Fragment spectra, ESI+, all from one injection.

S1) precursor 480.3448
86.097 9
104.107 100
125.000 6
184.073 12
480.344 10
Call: Ion formula C24H51NO6P+; adduct and structure open. Likely class: Glycerophospholipids. Estimated probability 1.00. RT = 338 s.
Fragment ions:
  480.344 precursor
  184.073 C5H15NO4P+
  125.000 C2H6O4P+
  104.107 C5H14NO+
  86.097 C5H12N+

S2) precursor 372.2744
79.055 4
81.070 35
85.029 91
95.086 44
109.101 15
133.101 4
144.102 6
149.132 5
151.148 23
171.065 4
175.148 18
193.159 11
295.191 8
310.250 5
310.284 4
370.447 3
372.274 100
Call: CAR 13:1;O, C20H37NO5, [M+H]+; acylcarnitine by its class-specific fragments. RT = 218 s.
Fragment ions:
  372.274 precursor
  295.191 C17H27O4+ (loss of C3H11NO)
  193.159 C13H21O+
  175.148 C13H19+
  151.148 C11H19+
  149.132 C11H17+
  144.102 C7H14NO2+
  133.101 C10H13+
  109.101 C8H13+
  95.086 C7H11+
  85.029 C4H5O2+
  81.070 C6H9+
  79.055 C6H7+

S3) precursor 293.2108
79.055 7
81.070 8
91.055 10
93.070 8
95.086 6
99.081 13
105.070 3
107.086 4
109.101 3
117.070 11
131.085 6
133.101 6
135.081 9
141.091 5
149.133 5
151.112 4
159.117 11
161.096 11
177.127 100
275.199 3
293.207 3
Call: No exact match. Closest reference: FA 18:3;O ([M+H]+ 295.2268), shifted by -2.0157 (-H2). Likely C18H28O3, observed as [M+H]+. The scaffold is a hypothesis. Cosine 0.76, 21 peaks. RT = 363 s.
Fragment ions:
  177.127 C12H17O+
  161.096 C11H13O+
  159.117 C12H15+
  151.112 C10H15O+
  149.133 C11H17+
  141.091 C8H13O2+
  135.081 C9H11O+
  133.101 C10H13+
  131.085 C10H11+
  117.070 C9H9+
  109.101 C8H13+
  107.086 C8H11+
  105.070 C8H9+
  99.081 C6H11O+
  95.086 C7H11+
  93.070 C7H9+
  91.055 C7H7+
  81.070 C6H9+
  79.055 C6H7+

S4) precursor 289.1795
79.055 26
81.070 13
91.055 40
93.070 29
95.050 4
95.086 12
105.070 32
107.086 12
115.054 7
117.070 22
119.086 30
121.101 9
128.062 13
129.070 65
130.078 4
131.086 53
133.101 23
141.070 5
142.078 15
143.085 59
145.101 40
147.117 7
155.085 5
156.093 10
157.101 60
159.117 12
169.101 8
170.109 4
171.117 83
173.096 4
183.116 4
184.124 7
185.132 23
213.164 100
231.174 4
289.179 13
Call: Ion formula C18H25O3+; adduct and structure open. Estimated probability 0.99. RT = 406 s.
Candidates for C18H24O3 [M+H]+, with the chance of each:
  11% 2-[(13Z)-hexadeca-13,15-dien-2,4-diynoxy]acetic acid, C=CC=CCCCCCCCC#CC#CCOCC(=O)O
  89% not listed
Fragment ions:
  289.179 precursor
  213.164 C16H21+ (loss of C2H4O3)
  185.132 C14H17+
  183.116 C14H15+
  171.117 C13H15+
  169.101 C13H13+
  159.117 C12H15+
  157.101 C12H13+
  156.093 C12H12+•
  155.085 C12H11+
  147.117 C11H15+
  145.101 C11H13+
  143.085 C11H11+
  142.078 C11H10+•
  141.070 C11H9+
  133.101 C10H13+
  131.086 C10H11+
  129.070 C10H9+
  128.062 C10H8+•
  121.101 C9H13+
  119.086 C9H11+
  117.070 C9H9+
  115.054 C9H7+
  107.086 C8H11+
  105.070 C8H9+
  95.086 C7H11+
  95.050 C6H7O+
  93.070 C7H9+
  91.055 C7H7+
  81.070 C6H9+
  79.055 C6H7+

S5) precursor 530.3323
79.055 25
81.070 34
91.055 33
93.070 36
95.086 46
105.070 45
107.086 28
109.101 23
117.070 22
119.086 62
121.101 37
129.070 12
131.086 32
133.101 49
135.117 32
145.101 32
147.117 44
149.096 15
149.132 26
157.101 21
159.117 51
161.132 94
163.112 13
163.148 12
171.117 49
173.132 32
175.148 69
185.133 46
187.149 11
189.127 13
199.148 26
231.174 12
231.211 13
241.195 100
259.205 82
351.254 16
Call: C27H48NO9+; most likely C27H44O9 as [M+NH4]+. No structure assigned. Estimated probability 0.97. RT = 324 s.
Fragment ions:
  351.254 C21H35O4+
  259.205 C18H27O+
  241.195 C18H25+
  231.211 C17H27+
  231.174 C16H23O+
  199.148 C15H19+
  189.127 C13H17O+
  187.149 C14H19+
  185.133 C14H17+
  175.148 C13H19+
  173.132 C13H17+
  171.117 C13H15+
  163.148 C12H19+
  163.112 C11H15O+
  161.132 C12H17+
  159.117 C12H15+
  157.101 C12H13+
  149.132 C11H17+
  149.096 C10H13O+
  147.117 C11H15+
  145.101 C11H13+
  135.117 C10H15+
  133.101 C10H13+
  131.086 C10H11+
  129.070 C10H9+
  121.101 C9H13+
  119.086 C9H11+
  117.070 C9H9+
  109.101 C8H13+
  107.086 C8H11+
  105.070 C8H9+
  95.086 C7H11+
  93.070 C7H9+
  91.055 C7H7+
  81.070 C6H9+
  79.055 C6H7+

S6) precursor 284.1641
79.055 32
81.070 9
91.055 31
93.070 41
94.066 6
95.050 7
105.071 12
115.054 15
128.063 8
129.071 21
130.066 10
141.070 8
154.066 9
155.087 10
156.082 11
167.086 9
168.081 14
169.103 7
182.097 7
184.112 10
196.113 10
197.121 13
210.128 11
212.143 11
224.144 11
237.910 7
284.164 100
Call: Ion formula C18H22NO2+; adduct and structure open. Estimated probability 0.95. RT = 287 s.
Fragment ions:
  284.164 precursor
  224.144 C16H18N+ (loss of C2H4O2)
  212.143 C15H18N+ (loss of C3H4O2)
  210.128 C15H16N+ (loss of C3H6O2)
  197.121 C14H15N+•
  196.113 C14H14N+ (loss of C4H8O2)
  184.112 C13H14N+
  182.097 C13H12N+
  168.081 C12H10N+
  167.086 C13H11+
  156.082 C11H10N+
  155.087 C12H11+
  154.066 C11H8N+
  141.070 C11H9+
  130.066 C9H8N+
  129.071 C10H9+
  128.063 C10H8+•
  115.054 C9H7+
  105.071 C8H9+
  95.050 C6H7O+
  94.066 C6H8N+
  93.070 C7H9+
  91.055 C7H7+
  81.070 C6H9+
  79.055 C6H7+

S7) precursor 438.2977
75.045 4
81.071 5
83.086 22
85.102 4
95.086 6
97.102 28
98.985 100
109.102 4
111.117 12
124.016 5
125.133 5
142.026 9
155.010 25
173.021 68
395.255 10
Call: Ion formula C21H45NO6P+; adduct and structure open. Likely class: Glycerophospholipids. Estimated probability 1.00. RT = 331 s.
Fragment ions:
  173.021 C3H10O6P+
  155.010 C3H8O5P+
  142.026 C2H9NO4P+
  125.133 C9H17+
  124.016 C2H7NO3P+
  111.117 C8H15+
  98.985 H4O4P+
  97.102 C7H13+
  95.086 C7H11+
  85.102 C6H13+
  83.086 C6H11+
  81.071 C6H9+
  75.045 C3H7O2+

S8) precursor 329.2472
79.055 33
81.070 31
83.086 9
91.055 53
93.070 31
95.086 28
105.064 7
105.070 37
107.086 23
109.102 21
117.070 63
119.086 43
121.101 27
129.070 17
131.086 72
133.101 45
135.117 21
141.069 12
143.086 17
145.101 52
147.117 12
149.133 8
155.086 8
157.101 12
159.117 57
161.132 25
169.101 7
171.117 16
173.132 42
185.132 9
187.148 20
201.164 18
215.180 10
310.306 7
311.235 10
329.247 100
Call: Lipid FA 22:6 (C22H32O2, [M+H]+), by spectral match. (fatty acid). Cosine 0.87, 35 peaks. RT = 393 s.
Fragment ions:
  329.247 precursor
  215.180 C16H23+
  201.164 C15H21+
  187.148 C14H19+
  185.132 C14H17+
  173.132 C13H17+
  171.117 C13H15+
  169.101 C13H13+
  161.132 C12H17+
  159.117 C12H15+
  157.101 C12H13+
  149.133 C11H17+
  147.117 C11H15+
  145.101 C11H13+
  143.086 C11H11+
  135.117 C10H15+
  133.101 C10H13+
  131.086 C10H11+
  129.070 C10H9+
  121.101 C9H13+
  119.086 C9H11+
  117.070 C9H9+
  109.102 C8H13+
  107.086 C8H11+
  105.070 C8H9+
  95.086 C7H11+
  93.070 C7H9+
  91.055 C7H7+
  81.070 C6H9+
  79.055 C6H7+

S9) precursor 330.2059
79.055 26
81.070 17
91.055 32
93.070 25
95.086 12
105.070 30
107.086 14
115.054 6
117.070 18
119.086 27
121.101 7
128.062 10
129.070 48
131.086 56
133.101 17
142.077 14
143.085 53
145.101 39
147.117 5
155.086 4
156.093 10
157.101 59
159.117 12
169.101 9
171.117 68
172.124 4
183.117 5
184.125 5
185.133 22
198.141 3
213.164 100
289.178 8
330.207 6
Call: Ion formula C20H28NO3+; adduct and structure open. Estimated probability 0.92. RT = 407 s.
Fragment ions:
  330.207 precursor
  213.164 C16H21+
  185.133 C14H17+
  183.117 C14H15+
  171.117 C13H15+
  169.101 C13H13+
  159.117 C12H15+
  157.101 C12H13+
  155.086 C12H11+
  147.117 C11H15+
  145.101 C11H13+
  143.085 C11H11+
  142.077 C11H10+•
  133.101 C10H13+
  131.086 C10H11+
  129.070 C10H9+
  121.101 C9H13+
  119.086 C9H11+
  117.070 C9H9+
  115.054 C9H7+
  107.086 C8H11+
  105.070 C8H9+
  95.086 C7H11+
  93.070 C7H9+
  91.055 C7H7+
  81.070 C6H9+
  79.055 C6H7+

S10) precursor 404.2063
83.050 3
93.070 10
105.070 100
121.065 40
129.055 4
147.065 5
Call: Ion formula C22H30NO6+; adduct and structure open. Estimated probability 1.00. RT = 296 s.
Fragment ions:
  147.065 C6H11O4+
  129.055 C6H9O3+
  121.065 C8H9O+
  105.070 C8H9+
  93.070 C7H9+

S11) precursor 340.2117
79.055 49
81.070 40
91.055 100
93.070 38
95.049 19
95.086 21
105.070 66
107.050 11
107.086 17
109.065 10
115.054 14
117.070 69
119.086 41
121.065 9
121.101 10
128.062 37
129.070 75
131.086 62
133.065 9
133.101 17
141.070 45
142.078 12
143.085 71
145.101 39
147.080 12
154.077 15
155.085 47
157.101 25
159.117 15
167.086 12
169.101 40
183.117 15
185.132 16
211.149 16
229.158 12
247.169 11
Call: C18H30NO5+; most likely C18H26O5 as [M+NH4]+. No structure assigned. Estimated probability 0.95. RT = 274 s.
Fragment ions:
  247.169 C16H23O2+ (loss of C2H7NO3)
  211.149 C16H19+
  185.132 C14H17+
  183.117 C14H15+
  169.101 C13H13+
  167.086 C13H11+
  159.117 C12H15+
  157.101 C12H13+
  155.085 C12H11+
  154.077 C12H10+•
  147.080 C10H11O+
  145.101 C11H13+
  143.085 C11H11+
  142.078 C11H10+•
  141.070 C11H9+
  133.101 C10H13+
  133.065 C9H9O+
  131.086 C10H11+
  129.070 C10H9+
  128.062 C10H8+•
  121.101 C9H13+
  121.065 C8H9O+
  119.086 C9H11+
  117.070 C9H9+
  115.054 C9H7+
  109.065 C7H9O+
  107.086 C8H11+
  107.050 C7H7O+
  105.070 C8H9+
  95.086 C7H11+
  95.049 C6H7O+
  93.070 C7H9+
  91.055 C7H7+
  81.070 C6H9+
  79.055 C6H7+

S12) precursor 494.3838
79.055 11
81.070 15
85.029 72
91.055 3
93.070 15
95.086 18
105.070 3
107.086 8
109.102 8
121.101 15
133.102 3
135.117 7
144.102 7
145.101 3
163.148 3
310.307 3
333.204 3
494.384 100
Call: Lipid: CAR 22:3;O (C29H51NO5, [M+H]+). RT = 289 s.
Fragment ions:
  494.384 precursor
  144.102 C7H14NO2+
  135.117 C10H15+
  133.102 C10H13+
  121.101 C9H13+
  109.102 C8H13+
  107.086 C8H11+
  105.070 C8H9+
  95.086 C7H11+
  93.070 C7H9+
  91.055 C7H7+
  85.029 C4H5O2+
  81.070 C6H9+
  79.055 C6H7+

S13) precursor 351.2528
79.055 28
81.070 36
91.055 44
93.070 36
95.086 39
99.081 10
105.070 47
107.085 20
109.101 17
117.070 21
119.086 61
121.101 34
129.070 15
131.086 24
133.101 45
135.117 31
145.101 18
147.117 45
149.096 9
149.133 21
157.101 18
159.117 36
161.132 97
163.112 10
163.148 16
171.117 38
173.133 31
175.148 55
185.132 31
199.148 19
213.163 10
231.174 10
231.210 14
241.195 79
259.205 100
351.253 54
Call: Ion formula C21H35O4+; adduct and structure open. Estimated probability 1.00. RT = 394 s.
Fragment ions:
  351.253 precursor
  259.205 C18H27O+ (loss of C3H8O3)
  241.195 C18H25+
  231.210 C17H27+
  231.174 C16H23O+
  185.132 C14H17+
  175.148 C13H19+
  173.133 C13H17+
  171.117 C13H15+
  163.148 C12H19+
  163.112 C11H15O+
  161.132 C12H17+
  159.117 C12H15+
  157.101 C12H13+
  149.133 C11H17+
  149.096 C10H13O+
  147.117 C11H15+
  145.101 C11H13+
  135.117 C10H15+
  133.101 C10H13+
  131.086 C10H11+
  129.070 C10H9+
  121.101 C9H13+
  119.086 C9H11+
  117.070 C9H9+
  109.101 C8H13+
  107.085 C8H11+
  105.070 C8H9+
  99.081 C6H11O+
  95.086 C7H11+
  93.070 C7H9+
  91.055 C7H7+
  81.070 C6H9+
  79.055 C6H7+

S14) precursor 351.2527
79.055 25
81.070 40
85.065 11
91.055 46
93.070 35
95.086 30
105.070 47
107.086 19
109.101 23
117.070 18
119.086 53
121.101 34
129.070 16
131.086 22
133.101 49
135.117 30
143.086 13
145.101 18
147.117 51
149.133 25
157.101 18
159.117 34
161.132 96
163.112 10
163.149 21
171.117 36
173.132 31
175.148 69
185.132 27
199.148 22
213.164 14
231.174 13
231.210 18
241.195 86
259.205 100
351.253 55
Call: Ion formula C21H35O4+; adduct and structure open. Estimated probability 1.00. RT = 323 s.
Fragment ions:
  351.253 precursor
  259.205 C18H27O+ (loss of C3H8O3)
  241.195 C18H25+
  231.174 C16H23O+
  185.132 C14H17+
  175.148 C13H19+
  173.132 C13H17+
  171.117 C13H15+
  163.149 C12H19+
  163.112 C11H15O+
  161.132 C12H17+
  159.117 C12H15+
  157.101 C12H13+
  149.133 C11H17+
  147.117 C11H15+
  145.101 C11H13+
  143.086 C11H11+
  135.117 C10H15+
  133.101 C10H13+
  131.086 C10H11+
  129.070 C10H9+
  121.101 C9H13+
  119.086 C9H11+
  117.070 C9H9+
  109.101 C8H13+
  107.086 C8H11+
  105.070 C8H9+
  95.086 C7H11+
  93.070 C7H9+
  91.055 C7H7+
  85.065 C5H9O+
  81.070 C6H9+
  79.055 C6H7+

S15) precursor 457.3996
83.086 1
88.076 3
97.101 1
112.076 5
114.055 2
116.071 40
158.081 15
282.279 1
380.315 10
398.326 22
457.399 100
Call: Ion formula C26H53N2O4+; adduct and structure open. Estimated probability 0.99. RT = 299 s.
Fragment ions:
  457.399 precursor
  398.326 C23H44NO4+ (loss of C3H9N)
  158.081 C7H12NO3+
  116.071 C5H10NO2+
  112.076 C6H10NO+
  88.076 C4H10NO+

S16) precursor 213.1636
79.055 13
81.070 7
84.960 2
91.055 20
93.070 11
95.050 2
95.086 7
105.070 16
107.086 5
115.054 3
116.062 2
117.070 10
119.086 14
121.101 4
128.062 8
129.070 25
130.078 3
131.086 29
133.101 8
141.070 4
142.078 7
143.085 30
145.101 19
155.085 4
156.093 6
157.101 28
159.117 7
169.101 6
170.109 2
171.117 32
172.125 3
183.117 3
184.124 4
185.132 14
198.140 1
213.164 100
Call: Ion formula C16H21+; adduct and structure open. Estimated probability 1.00. RT = 406 s.
Fragment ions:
  213.164 precursor
  185.132 C14H17+ (loss of C2H4)
  184.124 C14H16+•
  183.117 C14H15+ (loss of C2H6)
  171.117 C13H15+ (loss of C3H6)
  169.101 C13H13+ (loss of C3H8)
  159.117 C12H15+ (loss of C4H6)
  157.101 C12H13+ (loss of C4H8)
  156.093 C12H12+•
  155.085 C12H11+ (loss of C4H10)
  145.101 C11H13+ (loss of C5H8)
  143.085 C11H11+ (loss of C5H10)
  142.078 C11H10+•
  141.070 C11H9+ (loss of C5H12)
  133.101 C10H13+ (loss of C6H8)
  131.086 C10H11+ (loss of C6H10)
  129.070 C10H9+ (loss of C6H12)
  128.062 C10H8+•
  121.101 C9H13+ (loss of C7H8)
  119.086 C9H11+ (loss of C7H10)
  117.070 C9H9+ (loss of C7H12)
  115.054 C9H7+ (loss of C7H14)
  107.086 C8H11+
  105.070 C8H9+
  95.086 C7H11+
  93.070 C7H9+
  91.055 C7H7+
  81.070 C6H9+
  79.055 C6H7+

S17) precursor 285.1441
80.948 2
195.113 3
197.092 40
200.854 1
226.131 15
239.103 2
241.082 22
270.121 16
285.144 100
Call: Neutral formula C13H20N2O5 ([M+H]+); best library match Palythene, SMILES CC=CNC1=C(OC)C(=NCC(=O)O)CC(O)(CO)C1. Alternative with the same formula: CCC=NC1=C(OC)C(=NCC(=O)O)CC(O)(CO)C1. Class: Organic acids and derivatives > Carboxylic acids and derivatives. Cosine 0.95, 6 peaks. RT = 60 s.
Fragment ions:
  285.144 precursor
  270.121 C12H18N2O5+•
  241.082 C10H13N2O5+ (loss of C3H8)
  239.103 C11H15N2O4+ (loss of C2H6O)
  197.092 C9H13N2O3+ (loss of C4H8O2)
  195.113 C10H15N2O2+ (loss of C3H6O3)

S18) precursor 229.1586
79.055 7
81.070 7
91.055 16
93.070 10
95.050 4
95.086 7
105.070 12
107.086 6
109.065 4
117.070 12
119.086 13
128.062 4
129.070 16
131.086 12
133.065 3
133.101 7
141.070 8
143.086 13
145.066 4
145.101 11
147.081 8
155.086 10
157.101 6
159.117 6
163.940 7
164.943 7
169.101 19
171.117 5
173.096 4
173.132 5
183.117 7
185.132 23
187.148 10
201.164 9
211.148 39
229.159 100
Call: Ion formula C16H21O+; adduct and structure open. Estimated probability 1.00. RT = 263 s.
Fragment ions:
  229.159 precursor
  211.148 C16H19+ (loss of H2O)
  201.164 C15H21+ (loss of CO)
  187.148 C14H19+ (loss of C2H2O)
  185.132 C14H17+ (loss of C2H4O)
  183.117 C14H15+ (loss of C2H6O)
  173.132 C13H17+ (loss of C3H4O)
  173.096 C12H13O+ (loss of C4H8)
  171.117 C13H15+ (loss of C3H6O)
  169.101 C13H13+ (loss of C3H8O)
  159.117 C12H15+ (loss of C4H6O)
  157.101 C12H13+ (loss of C4H8O)
  155.086 C12H11+ (loss of C4H10O)
  147.081 C10H11O+ (loss of C6H10)
  145.101 C11H13+ (loss of C5H8O)
  145.066 C10H9O+ (loss of C6H12)
  143.086 C11H11+ (loss of C5H10O)
  141.070 C11H9+ (loss of C5H12O)
  133.101 C10H13+ (loss of C6H8O)
  133.065 C9H9O+ (loss of C7H12)
  131.086 C10H11+ (loss of C6H10O)
  129.070 C10H9+
  128.062 C10H8+•
  119.086 C9H11+
  117.070 C9H9+
  109.065 C7H9O+
  107.086 C8H11+
  105.070 C8H9+
  95.086 C7H11+
  95.050 C6H7O+
  93.070 C7H9+
  91.055 C7H7+
  81.070 C6H9+
  79.055 C6H7+

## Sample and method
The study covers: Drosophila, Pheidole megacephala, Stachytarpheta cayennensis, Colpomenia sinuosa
Acquired on: Q Exactive
Extract: methanol-water (4:1)
Material: insect
Method: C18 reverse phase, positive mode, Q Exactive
Latitude and longitude as deposited: 21.64 N, 158.07 W
Dataset: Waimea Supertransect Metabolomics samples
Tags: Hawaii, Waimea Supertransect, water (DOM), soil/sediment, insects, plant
